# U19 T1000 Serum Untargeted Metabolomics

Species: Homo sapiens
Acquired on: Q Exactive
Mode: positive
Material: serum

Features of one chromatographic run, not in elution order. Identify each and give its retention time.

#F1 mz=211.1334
80.9481 : 38; 82.9452 : 15;
88.9527 : 12; 93.0700 : 13 C7H9+ (C5H10O3 lost);
95.0492 : 11 C6H7O+ (C6H12O2 lost); 96.0809 : 14;
105.0338 : 49 C7H5O+ (C5H14O2 lost); 107.0856 : 16 C8H11+ (C4H8O3 lost);
109.1015 : 20 C8H13+ (C4H6O3 lost); 125.0965 : 16 C8H13O+ (C4H6O2 lost);
126.1282 : 12; 135.0807 : 11 C9H11O+ (C3H8O2 lost);
141.1392 : 14; 149.0600 : 100 C9H9O2+ (C3H10O lost);
150.0635 : 17; 151.1124 : 38 C10H15O+ (C2H4O2 lost);
167.1545 : 17; 195.1243 : 12
Assignment: Ion C12H19O3+, likely [M+H]+ of C12H18O3; structure open. (p = 0.91). Retention 3.3 min.

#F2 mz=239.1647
59.0496 : 9 C3H7O+ (C11H16O2 lost); 60.0813 : 9;
73.0287 : 11 C3H5O2+ (C11H18O lost); 89.0599 : 23;
95.0856 : 8 C7H11+ (C7H12O3 lost); 100.1122 : 8;
101.0600 : 11 C5H9O2+ (C9H14O lost); 105.0337 : 16 C7H5O+ (C7H18O2 lost);
121.1016 : 16 C9H13+ (C5H10O3 lost); 123.0807 : 100 C8H11O+ (C6H12O2 lost);
133.0863 : 9; 137.0602 : 8 C8H9O2+ (C6H14O lost);
163.0757 : 13; 163.1120 : 9 C11H15O+ (C3H8O2 lost);
181.0500 : 12; 181.1227 : 7 C11H17O2+ (C3H6O lost);
195.1235 : 8; 239.1633 : 10 C14H23O3+ precursor
Assignment: Tentative composition C14H23O3+. (p = 0.88). Retention 3.8 min.

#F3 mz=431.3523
57.0704 : 24 C4H9+; 71.0859 : 25 C5H11+;
85.1014 : 17 C6H13+; 95.0857 : 9 C7H11+;
97.1013 : 8 C7H13+; 107.0857 : 14 C8H11+;
119.0859 : 93 C9H11+; 135.0808 : 47 C9H11O+;
149.0237 : 13 C8H5O3+; 151.0756 : 30 C9H11O2+;
165.0915 : 8 C10H13O2+; 166.0629 : 10;
167.0706 : 100 C9H11O3+; 168.0743 : 9;
189.0916 : 10 C12H13O2+; 193.0870 : 9 C11H13O3+;
207.1021 : 18 C12H15O3+; 431.3543 : 22 C28H47O3+ precursor
Assignment: Tentative composition C28H47O3+. (p = 0.57). Retention 7.8 min.

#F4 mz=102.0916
56.9654 : 10; 57.0341 : 3 C3H5O+ (C2H7N lost);
57.0705 : 51 C4H9+ (CH3NO lost); 58.0657 : 5 C3H8N+ (C2H4O lost);
59.0609 : 2; 60.0449 : 13 C2H6NO+ (C3H6 lost);
60.0562 : 4; 67.0547 : 3 C5H7+ (H2O + NH3 lost);
72.0812 : 3 C4H10N+ (CH2O lost); 73.0526 : 3;
74.0604 : 3 C3H8NO+ (C2H4 lost); 74.0968 : 16 C4H12N+ (CO lost);
84.0810 : 18 C5H10N+ (H2O lost); 84.9599 : 27;
85.0287 : 6; 85.0650 : 7 C5H9O+ (NH3 lost);
97.0078 : 3; 102.0916 : 100 C5H12NO+ precursor
Assignment: Ion formula C5H12NO+; adduct and structure open. May be an in-source fragment. (p = 1.00). Retention 0.8 min.

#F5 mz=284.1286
69.0704 : 8 C5H9+; 80.9481 : 34;
81.0700 : 5 C6H9+; 83.0858 : 5 C6H11+;
89.0599 : 6; 90.9769 : 8;
91.8913 : 13; 95.0857 : 5 C7H11+ (C10H7NO3 lost);
97.0649 : 5 C6H9O+ (C11H9NO2 lost); 110.0603 : 8 C6H8NO+ (C11H10O2 lost);
121.1016 : 6 C9H13+ (C8H5NO3 lost); 123.1169 : 7;
133.0862 : 7; 135.0444 : 33 C8H7O2+ (C9H11NO lost);
149.1331 : 5; 201.0552 : 100 C12H9O3+ (C5H9N lost);
239.1495 : 6; 284.1279 : 21 C17H18NO3+ precursor
Assignment: Ion formula C17H18NO3+; adduct and structure open. (p = 1.00). Retention 4.9 min.

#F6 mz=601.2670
243.1132 : 5 C14H15N2O2+; 285.1237 : 14 C16H17N2O3+;
299.1395 : 100 C17H19N2O3+; 300.1431 : 19;
303.1346 : 15 C16H19N2O4+
Assignment: Ion formula C33H37N4O7+; adduct and structure open. (p = 0.95). Retention 4.2 min.

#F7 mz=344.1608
90.9767 : 6; 105.0337 : 11 C7H5O+;
106.0372 : 4; 163.0756 : 16 C10H11O2+ (C8H11N3O2 lost);
164.0790 : 6; 171.0440 : 4;
201.0553 : 100 C12H9O3+ (C6H13N3O lost); 202.0585 : 14
Assignment: Tentative composition C18H22N3O4+. (p = 0.78). Retention 3.8 min.

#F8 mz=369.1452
89.0599 : 8; 90.9768 : 4;
101.0963 : 6 C6H13O+; 106.0653 : 100 C7H8N+;
120.0811 : 24 C8H10N+; 121.0844 : 4;
130.0655 : 13 C9H8N+; 145.1226 : 5;
158.0604 : 20 C10H8NO+; 176.0711 : 10 C10H10NO2+ (C10H11NO3 lost);
200.0710 : 26 C12H10NO2+ (C8H11NO3 lost); 246.0761 : 5 C13H12NO4+ (C7H9NO lost);
254.1179 : 6 C16H16NO2+ (C4H5NO3 lost); 305.1284 : 7 C19H17N2O2+ (CH2O2 + H2O lost);
309.1238 : 5 C18H17N2O3+ (C2H4O2 lost); 323.1392 : 6 C19H19N2O3+ (CH2O2 lost);
351.1337 : 5 C20H19N2O4+ (H2O lost); 369.1453 : 18 C20H21N2O5+ precursor
Assignment: Ion C20H21N2O5+, likely [M+H]+ of C20H20N2O5; structure open. (p = 0.97). Retention 3.6 min.
Candidates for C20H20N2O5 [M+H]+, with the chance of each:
O=C(O)CC(N=Cc1ccccc1)C(=O)NC(Cc1ccccc1)C(=O)O (in silico) 0.13
O=C(O)CC1NC(c2ccccc2)N(C(Cc2ccccc2)C(=O)O)C1=O (in silico) 0.05
something else 0.82

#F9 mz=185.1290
84.9599 : 5; 98.0602 : 5 C5H8NO+ (C4H9NO lost);
100.0759 : 6 C5H10NO+ (C4H7NO lost); 125.1077 : 29 C7H13N2+ (C2H4O2 lost);
126.0917 : 100 C7H12NO+ (C2H5NO lost); 127.0950 : 7;
143.1183 : 12 C7H15N2O+ (C2H2O lost); 185.1290 : 22 C9H17N2O2+ precursor
Assignment: Ion formula C9H17N2O2+; adduct and structure open. (p = 1.00). Retention 0.7 min.

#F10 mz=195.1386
58.0656 : 18; 73.0288 : 34 C3H5O2+ (C9H14 lost);
85.0650 : 19 C5H9O+ (C7H10O lost); 89.0599 : 88;
107.0858 : 15 C8H11+ (C4H8O2 lost); 119.0859 : 21 C9H11+ (C3H8O2 lost);
121.1015 : 80 C9H13+ (C3H6O2 lost); 131.9512 : 16;
133.0863 : 23; 135.0445 : 46;
135.1171 : 20 C10H15+ (C2H4O2 lost); 136.0480 : 20;
137.0966 : 100 C9H13O+ (C3H6O lost); 149.1328 : 21 C11H17+ (CH2O2 lost);
153.1389 : 16; 172.9780 : 28;
177.1277 : 28 C12H17O+ (H2O lost); 195.1385 : 33 C12H19O2+ precursor
Assignment: Ion formula C12H19O2+; adduct and structure open. (p = 1.00). Retention 3.6 min.

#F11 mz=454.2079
86.0966 : 50 C5H12N+; 278.1754 : 100 C16H24NO3+ (C6H8O6 lost);
279.1792 : 15
Assignment: Ion C22H32NO9+, likely [M+H]+ of C22H31NO9; structure open. Likely class: Organooxygen compounds. (p = 0.98). Retention 3.3 min.
Candidates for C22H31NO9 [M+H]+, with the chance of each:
O=C(O)C1OC(Oc2cc(CCCCC(=O)N3CCCCC3)ccc2O)C(O)C(O)C1O (in silico) 0.12
O=C(O)C1OC(Oc2ccc(CCCCC(=O)N3CCCCC3)cc2O)C(O)C(O)C1O (in silico) 0.10
something else 0.78

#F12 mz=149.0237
58.9303 : 2; 80.9480 : 8;
82.9452 : 3; 86.0605 : 3;
91.0944 : 3; 91.8907 : 4;
91.9993 : 3; 92.9416 : 3;
100.0243 : 7; 105.0337 : 44 C7H5O+ (CO2 lost);
106.0373 : 5; 110.0087 : 4;
121.0287 : 14 C7H5O2+ (CO lost); 123.9646 : 4;
124.9681 : 6; 128.0197 : 29;
149.0236 : 100 C8H5O3+ precursor
Assignment: Ion formula C8H5O3+; adduct and structure open. (p = 0.96). Retention 5.8 min.

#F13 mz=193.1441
57.0341 : 4; 58.0657 : 4;
59.0497 : 100 C3H7O+ (C6H14O3 lost); 89.0599 : 3;
135.0445 : 13; 138.0667 : 7
Assignment: Ion C9H21O4+, likely [M+H]+ of C9H20O4; structure open. (p = 0.98). Retention 2.2 min.
Candidates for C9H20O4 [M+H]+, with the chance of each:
2-[2-(2-hydroxypropoxy)propoxy]propan-1-ol, CC(O)COC(C)COC(C)CO 0.34
3-[3-(3-hydroxypropoxy)propoxy]propan-1-ol, OCCCOCCCOCCCO 0.28
1-[2-(2-hydroxypropoxy)propoxy]propan-2-ol, CC(O)COCC(C)OCC(C)O 0.05
something else 0.33
